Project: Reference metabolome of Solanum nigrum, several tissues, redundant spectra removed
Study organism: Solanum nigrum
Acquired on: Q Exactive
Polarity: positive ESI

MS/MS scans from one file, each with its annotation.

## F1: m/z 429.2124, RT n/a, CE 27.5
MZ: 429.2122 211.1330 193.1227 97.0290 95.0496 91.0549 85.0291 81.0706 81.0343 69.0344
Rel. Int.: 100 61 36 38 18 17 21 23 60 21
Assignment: C21H33O9+ fits the precursor and fragments; [M+H]+ of C21H32O9. Structure not assigned.
Peaks:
69.0344 = C4H5O+
81.0343 = C5H5O+
81.0706 = C6H9+
85.0291 = C4H5O2+
91.0549 = C7H7+
95.0496 = C6H7O+
97.0290 = C5H5O2+
193.1227 = C12H17O2+
211.1330 = C12H19O3+
429.2122 = C21H33O9+ (precursor)

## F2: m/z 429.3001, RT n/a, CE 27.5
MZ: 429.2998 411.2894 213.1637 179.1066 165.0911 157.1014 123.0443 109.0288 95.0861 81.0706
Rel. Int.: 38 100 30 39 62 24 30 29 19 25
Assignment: The ion is C27H41O4+.
Peaks:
81.0706 = C6H9+
95.0861 = C7H11+
109.0288 = C6H5O2+
123.0443 = C7H7O2+
157.1014 = C12H13+
165.0911 = C10H13O2+
179.1066 = C11H15O2+
213.1637 = C16H21+
411.2894 = C27H39O3+ loss of H2O
429.2998 = C27H41O4+ (precursor)

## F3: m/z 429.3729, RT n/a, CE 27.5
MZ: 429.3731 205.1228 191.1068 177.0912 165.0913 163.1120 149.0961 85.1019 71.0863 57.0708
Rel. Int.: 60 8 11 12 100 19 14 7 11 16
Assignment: The ion is C29H49O2+. Class: Prenol lipids.
Possible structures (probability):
Cc1c(C)c2c(c(C)c1O)C=CC(C)(CCCC(C)CCCC(C)CCCC(C)C)O2 as [M+H]+, p=12%
Tocopherylquinone, CC1=C(C)C(=O)C(CCC(C)(O)CCCC(C)CCCC(C)CCCC(C)C)=C(C)C1=O as [M+H-H2O]+, p=9%
Cc1c(C)c2c(c(C)c1O)CCC(C)(CCCC(C)CCCC(C)CCCC(C)(C)O)O2 as [M+H-H2O]+, p=4%
13-hydroxy-alpha-tocopherol, Cc1c(C)c2c(c(C)c1O)CCC(C)(CCCC(C)CCCC(C)CCCC(C)CO)O2 as [M+H-H2O]+, p=3%
none of these, p=72%
Peaks:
57.0708 = C4H9+
71.0863 = C5H11+
85.1019 = C6H13+
149.0961 = C10H13O+
163.1120 = C11H15O+
165.0913 = C10H13O2+
177.0912 = C11H13O2+
191.1068 = C12H15O2+
205.1228 = C13H17O2+
429.3731 = C29H49O2+ (precursor)

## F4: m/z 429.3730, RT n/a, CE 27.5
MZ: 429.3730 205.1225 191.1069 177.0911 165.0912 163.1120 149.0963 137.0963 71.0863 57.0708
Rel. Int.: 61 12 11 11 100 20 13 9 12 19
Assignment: The ion is C29H49O2+. Class: Prenol lipids.
Peaks:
57.0708 = C4H9+
71.0863 = C5H11+
137.0963 = C9H13O+
149.0963 = C10H13O+
163.1120 = C11H15O+
165.0912 = C10H13O2+
177.0911 = C11H13O2+
191.1069 = C12H15O2+
205.1225 = C13H17O2+
429.3730 = C29H49O2+ (precursor)

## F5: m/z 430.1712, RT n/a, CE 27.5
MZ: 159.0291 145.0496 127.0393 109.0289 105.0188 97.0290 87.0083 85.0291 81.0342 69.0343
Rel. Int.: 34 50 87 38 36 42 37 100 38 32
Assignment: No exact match. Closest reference: a known compound, Cc1cc(OC2OC(COC(=O)CC(=O)O)C(O)C(O)C2O)c(C(C)C)cc1O ([M+NH4]+ 432.1864), shifted by -2.0157 (-H2). Ion C19H28NO10+, neutral C19H24O10.
Peaks:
69.0343 = C4H5O+
81.0342 = C5H5O+
85.0291 = C4H5O2+
87.0083 = C3H3O3+
97.0290 = C5H5O2+
105.0188 = C3H5O4+
109.0289 = C6H5O2+
127.0393 = C6H7O3+
145.0496 = C6H9O4+
159.0291 = C6H7O5+
